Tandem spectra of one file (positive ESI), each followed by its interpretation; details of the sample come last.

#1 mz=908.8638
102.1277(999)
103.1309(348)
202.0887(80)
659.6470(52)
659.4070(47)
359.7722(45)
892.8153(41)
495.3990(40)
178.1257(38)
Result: Ion formula C57H114NO6+; adduct and structure open. Likely class: Glycerolipids. Estimated probability 1.00. tR 732 s. Collision energy 23.

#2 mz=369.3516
369.3513(999) "precursor"
147.1168(49) "C11H15+"
161.1324(48) "C12H17+"
135.1167(34) "C10H15+"
243.2106(22) "C18H27+ loss of C9H18"
175.1482(19) "C13H19+ loss of C14H26"
259.2422(19) "C19H31+ loss of C8H14"
127.1117(18)
189.1638(18) "C14H21+ loss of C13H24"
109.1012(18) "C8H13+"
149.1324(17) "C11H17+"
203.1792(16) "C15H23+ loss of C12H22"
287.2735(16) "C21H35+ loss of C6H10"
233.2266(16) "C17H29+ loss of C10H16"
257.2262(15) "C19H29+ loss of C8H16"
95.0855(15) "C7H11+"
57.0698(13) "C4H9+"
81.0699(13) "C6H9+"
215.1791(13) "C16H23+ loss of C11H22"
273.2569(12) "C20H33+ loss of C7H12"
229.1949(11) "C17H25+ loss of C10H20"
163.1483(10) "C12H19+"
Result: Ion formula C27H45+; adduct and structure open. Likely class: Steroids and steroid derivatives. Possibly formed in the source. Estimated probability 1.00. tR 736 s. Collision energy 23.

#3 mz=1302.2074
369.3515(999) "C27H45+"
370.3553(478)
526.2133(51)
233.2262(51) "C17H29+"
341.2943(48)
668.4900(48)
161.1327(46) "C12H17+"
818.2123(45)
307.2377(44)
219.2095(44)
303.0179(41)
Result: [2M+H]+ of CE 18:1, C45H78O2. Another ion of the same compound would help confirm this. Estimated probability 0.91. tR 743 s. Collision energy 23.

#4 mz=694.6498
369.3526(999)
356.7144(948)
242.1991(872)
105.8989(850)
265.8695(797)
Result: Fragments are those of a cholesteryl ester. Mass fits CE 20:2, C47H80O2, as [M+NH4]+. Double-bond position and branching are not determined. tR 747 s. Collision energy 23.

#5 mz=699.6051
699.6043(999) "precursor"
331.2608(134) "C20H36NaO2+"
538.4901(6)
102.1276(6)
369.3496(5)
Result: [M+Na]+ of CE 20:2, C47H80O2. Estimated probability 0.91. tR 747 s. Collision energy 23.

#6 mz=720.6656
202.0888(999)
369.3524(741) "C27H45+"
467.8600(609)
629.4418(544)
85.9173(521)
387.3228(508)
116.9186(503)
381.1367(502)
511.7258(489)
332.6737(474)
Result: [M+NH4]+ of CE 22:3, C49H82O2 (rule-based lipid annotation). tR 757 s. Collision energy 23.

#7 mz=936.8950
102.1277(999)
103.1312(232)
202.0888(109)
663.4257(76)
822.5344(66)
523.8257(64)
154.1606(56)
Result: Ion formula C59H118NO6+; adduct and structure open. Likely class: Glycerolipids. Estimated probability 0.95. tR 758 s. Collision energy 23.

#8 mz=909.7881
909.7872(999) "precursor"
627.5321(25) "C39H72NaO4+"
625.5157(13) "C39H70NaO4+"
605.5482(9) "C37H74NaO4+"
102.1279(7)
653.5500(6)
Result: Tentative composition C57H106NaO6+. tR 763 s. Collision energy 23.

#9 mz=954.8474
655.5655(999) "C43H75O4+"
603.5338(482) "C39H71O4+"
653.5507(127) "C43H73O4+"
657.5817(119) "C43H77O4+"
631.5675(116) "C41H75O4+"
605.5507(104) "C39H73O4+"
627.5329(96) "C41H71O4+"
629.5509(96) "C41H73O4+"
681.5827(92) "C45H77O4+"
339.2889(85) "C21H39O3+"
659.5997(80)
299.2739(72) "C22H35+"
102.1279(70) "C6H16N+"
317.2840(62) "C22H37O+"
121.1013(54) "C9H13+"
609.5744(50)
604.5393(50)
656.5711(43)
608.5754(39)
802.9736(38)
937.8229(37)
513.4548(36)
Result: Level 3: TG 58:5 | C61H108O6 | [M+NH4]+. tR 763 s. Collision energy 23.

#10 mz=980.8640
102.1277(999)
679.5645(240) "C45H75O4+"
681.5805(182) "C45H77O4+"
633.5817(176) "C41H77O4+"
653.5527(162)
629.5512(147) "C41H73O4+"
202.0889(142)
705.0384(100)
205.0434(96)
193.2289(87)
222.0203(85)
203.2135(82)
169.0140(77) "C7H5O5+"
Result: Ion formula C63H114NO6+; adduct and structure open. Likely class: Glycerolipids. Estimated probability 1.00. tR 772 s. Collision energy 23.

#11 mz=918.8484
619.5649(999) "C40H75O4+"
617.5498(565) "C40H73O4+"
605.5507(511) "C39H73O4+"
645.5834(315)
591.5347(213) "C38H71O4+"
577.5205(195) "C37H69O4+"
603.5340(149) "C39H71O4+"
631.5665(149) "C41H75O4+"
619.6241(88)
563.5018(85) "C36H67O4+"
633.5797(77) "C41H77O4+"
102.1282(56) "C6H16N+"
202.1394(54)
214.9106(52)
341.8334(51)
838.6251(51)
646.5892(50)
773.0045(49)
292.7659(48)
148.8074(47)
632.6721(47)
408.3847(45) "C26H50NO2+"
Result: [M+NH4]+ of TG 55:2, C58H108O6 (rule-based lipid annotation). tR 777 s. Collision energy 23.

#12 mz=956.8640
657.5802(999) "C43H77O4+"
102.1276(651)
659.5956(444) "C43H79O4+"
629.5494(348) "C41H73O4+"
631.5656(320) "C41H75O4+"
603.5323(257)
599.5029(222) "C39H67O4+"
683.5975(180) "C45H79O4+"
577.5181(116) "C37H69O4+"
601.5150(93)
939.8342(91)
685.6118(86) "C45H81O4+"
655.5637(83)
605.5486(67) "C39H73O4+"
374.3303(53)
155.8686(52)
364.7714(52)
452.7249(50)
340.1099(43)
Result: Ion formula C61H114NO6+; adduct and structure open. Likely class: Glycerolipids. Estimated probability 0.99. tR 777 s. Collision energy 23.

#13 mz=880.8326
579.5341(999) "C37H71O4+"
607.5652(511) "C39H75O4+"
551.5022(43) "C35H67O4+"
580.5381(36)
608.5696(24)
Result: Level 3: TG 52:0 | C55H106O6 | [M+NH4]+. tR 779 s. Collision energy 23.

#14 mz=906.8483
605.5497(999) "C39H73O4+"
607.5652(443) "C39H75O4+"
633.5810(326) "C41H77O4+"
579.5343(189) "C37H71O4+"
577.5186(101) "C37H69O4+"
551.5026(64) "C35H67O4+"
606.5532(48)
608.5677(27)
661.6121(23)
Result: Lipid: TG 54:1 (C57H108O6, [M+NH4]+). Only the total of carbons and double bonds is known. tR 784 s. Collision energy 23.

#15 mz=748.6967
369.3515(999) "C27H45+"
133.0858(561)
460.1075(498)
111.1358(455)
152.8202(427)
197.0771(421)
Result: Lipid: CE 24:3 (C51H86O2, [M+NH4]+). The chain is known only by its carbons and double bonds. tR 784 s. Collision energy 23.

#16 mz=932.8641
633.5831(999) "C41H77O4+"
102.1276(945)
631.5653(576) "C41H75O4+"
603.5336(440) "C39H71O4+"
659.5956(380) "C43H79O4+"
635.5951(365)
661.6133(346) "C43H81O4+"
575.5042(267) "C37H67O4+"
607.5640(249) "C39H75O4+"
736.6334(226)
632.5686(220)
598.3862(218)
135.1178(186)
450.1012(179)
202.1115(178)
202.0443(163)
Result: Ion formula C59H114NO6+; adduct and structure open. Likely class: Glycerolipids. Estimated probability 0.99. tR 798 s. Collision energy 23.

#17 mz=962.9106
689.6439(999) "C45H85O4+"
663.6284(573) "C43H83O4+"
577.5182(506) "C37H69O4+"
661.6125(377) "C43H81O4+"
551.5036(245) "C35H67O4+"
102.1276(200)
605.5483(164) "C39H73O4+"
579.5331(134) "C37H71O4+"
690.6486(77)
691.6611(60) "C45H87O4+"
662.6170(43)
633.5841(40)
549.4874(38)
717.6740(34)
119.0927(33)
723.2717(32)
664.6332(31)
529.7297(30)
407.9655(30)
384.1439(28)
102.9290(27)
123.0579(26)
Result: Ion formula C61H120NO6+; adduct and structure open. Likely class: Glycerolipids. Estimated probability 1.00. tR 832 s. Collision energy 23.

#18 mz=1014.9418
715.6594(999) "C47H87O4+"
603.5340(334) "C39H71O4+"
631.5630(128)
687.6266(99) "C45H83O4+"
223.0567(75)
240.9405(75)
713.6435(70) "C47H85O4+"
467.0175(61)
402.2326(60)
112.9987(58)
Result: [M+NH4]+ of TG 62:3, C65H120O6 (rule-based lipid annotation). tR 840 s. Collision energy 23.

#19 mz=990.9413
717.6732(999) "C47H89O4+"
691.6584(986) "C45H87O4+"
689.6434(913) "C45H85O4+"
605.5511(638) "C39H73O4+"
577.5189(598) "C37H69O4+"
579.5358(298) "C37H71O4+"
551.5036(144) "C35H67O4+"
202.0888(100)
607.5649(91) "C39H75O4+"
482.4637(78)
773.8868(70)
192.0039(64)
Result: triacylglycerol; TG 60:1; C63H120O6; [M+NH4]+. Sum composition; the individual chains are not resolved. tR 853 s. Collision energy 23.

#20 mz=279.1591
149.0232(999) "C8H5O3+ loss of C8H18O"
167.0336(195) "C8H7O4+ loss of C8H16"
202.0655(164)
80.9479(140)
171.9485(87)
95.0076(87)
Result: Likely formula C16H22O4 ([M+H]+, ion C16H23O4+). Likely class: Benzene and substituted derivatives. Estimated probability 0.97. tR 907 s. Collision energy 23.
Ranked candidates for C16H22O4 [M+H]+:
  Dibutyl phthalate, CCCCOC(=O)c1ccccc1C(=O)OCCCC 0.30
  Octyl hydrogen phthalate, CCCCCCCCOC(=O)c1ccccc1C(=O)O 0.05
  Diisobutyl phthalate, CC(C)COC(=O)c1ccccc1C(=O)OCC(C)C 0.05
  MEHP, CCCCC(CC)COC(=O)c1ccccc1C(=O)O 0.04
  not listed 0.56

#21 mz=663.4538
607.3904(999) "C38H56O4P+ loss of C4H8"
551.3279(703) "C34H48O4P+ loss of C8H16"
663.4536(330) "precursor"
495.2648(192) "C30H40O4P+ loss of C12H24"
380.3504(102)
381.3549(88)
608.4003(40)
552.3302(35)
147.9074(24)
296.0679(22)
439.2041(21) "C26H32O4P+"
102.0538(21)
Result: [M+H]+ of C42H63O4P. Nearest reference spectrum Tris(2,4-di-tert-butylphenyl)phosphate, CC(C)(C)c1ccc(OP(=O)(Oc2ccc(C(C)(C)C)cc2C(C)(C)C)Oc2ccc(C(C)(C)C)cc2C(C)(C)C)c(C(C)(C)C)c1; the fit is partial, so an isomer is as likely. Compound class: Organic phosphoric acids and derivatives. tR 943 s. Collision energy 23.

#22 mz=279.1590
149.0232(999) "C8H5O3+ loss of C8H18O"
167.0337(140) "C8H7O4+ loss of C8H16"
190.1765(105)
80.9477(103)
Result: Likely formula C16H22O4 ([M+H]+, ion C16H23O4+). Likely class: Benzene and substituted derivatives. Estimated probability 0.99. tR 1010 s. Collision energy 23.
Ranked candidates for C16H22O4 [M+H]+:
  Dibutyl phthalate, CCCCOC(=O)c1ccccc1C(=O)OCCCC 0.30
  Octyl hydrogen phthalate, CCCCCCCCOC(=O)c1ccccc1C(=O)O 0.05
  Diisobutyl phthalate, CC(C)COC(=O)c1ccccc1C(=O)OCC(C)C 0.05
  MEHP, CCCCC(CC)COC(=O)c1ccccc1C(=O)O 0.04
  not listed 0.56

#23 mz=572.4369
555.4110(999) "C28H59O10+ loss of NH3"
133.0859(769) "C6H13O3+"
89.0598(626) "C4H9O2+"
177.1124(360) "C8H17O4+"
202.0658(279)
572.4366(246) "precursor"
499.6570(205)
209.1379(204) "C9H21O5+"
400.0757(204)
246.0144(201)
229.2161(201) "C14H29O2+"
464.2855(190)
534.7849(187)
65.0961(182)
491.0846(177)
Result: Likely formula C28H58O10 ([M+NH4]+, ion C28H62NO10+). Likely class: Organooxygen compounds. Estimated probability 0.91. tR 1107 s. Collision energy 23.
Ranked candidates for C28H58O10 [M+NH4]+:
  CCCCCCCCCCOCCOCCOCCOCCOCCOCCOCCOCCOCCO 0.55
  CC(C)CCCCCCCOCCOCCOCCOCCOCCOCCOCCOCCOCCO 0.04
  not listed 0.41

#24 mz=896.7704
599.5027(999) "C39H67O4+"
601.5187(115) "C39H69O4+"
597.4881(99) "C39H65O4+"
202.0889(77)
879.7413(65) "C57H99O6+ loss of NH3"
259.0487(45)
326.3218(43)
261.1955(41)
181.8482(41)
224.8232(41)
Result: Likely formula C57H98O6 ([M+NH4]+, ion C57H102NO6+). Likely class: Glycerolipids. Estimated probability 0.98. tR 1180 s. Collision energy 23.

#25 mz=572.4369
89.0598(999) "C4H9O2+"
177.1121(920) "C8H17O4+"
133.0860(783) "C6H13O3+"
555.4088(588) "C28H59O10+ loss of NH3"
273.2446(369) "C19H31N+•"
425.0580(289)
572.4380(287) "precursor"
64.0247(281)
64.0079(237)
Result: Ion formula C28H62NO10+; adduct and structure open. Likely class: Organooxygen compounds. Estimated probability 0.99. tR 1303 s. Collision energy 23.

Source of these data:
Sample origin: Homo sapiens
MS platform: Thermo Orbitrap Exploris 240
Preparation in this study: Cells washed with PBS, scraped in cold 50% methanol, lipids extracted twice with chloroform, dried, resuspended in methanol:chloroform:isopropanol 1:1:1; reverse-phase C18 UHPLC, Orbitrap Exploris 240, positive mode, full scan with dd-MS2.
Time: 24 hours post infection
Treatment: HCMV infection (TB40/E-GFP)
Strain: HFF-hTERT fibroblasts
Material: cultured fibroblast cells
Title: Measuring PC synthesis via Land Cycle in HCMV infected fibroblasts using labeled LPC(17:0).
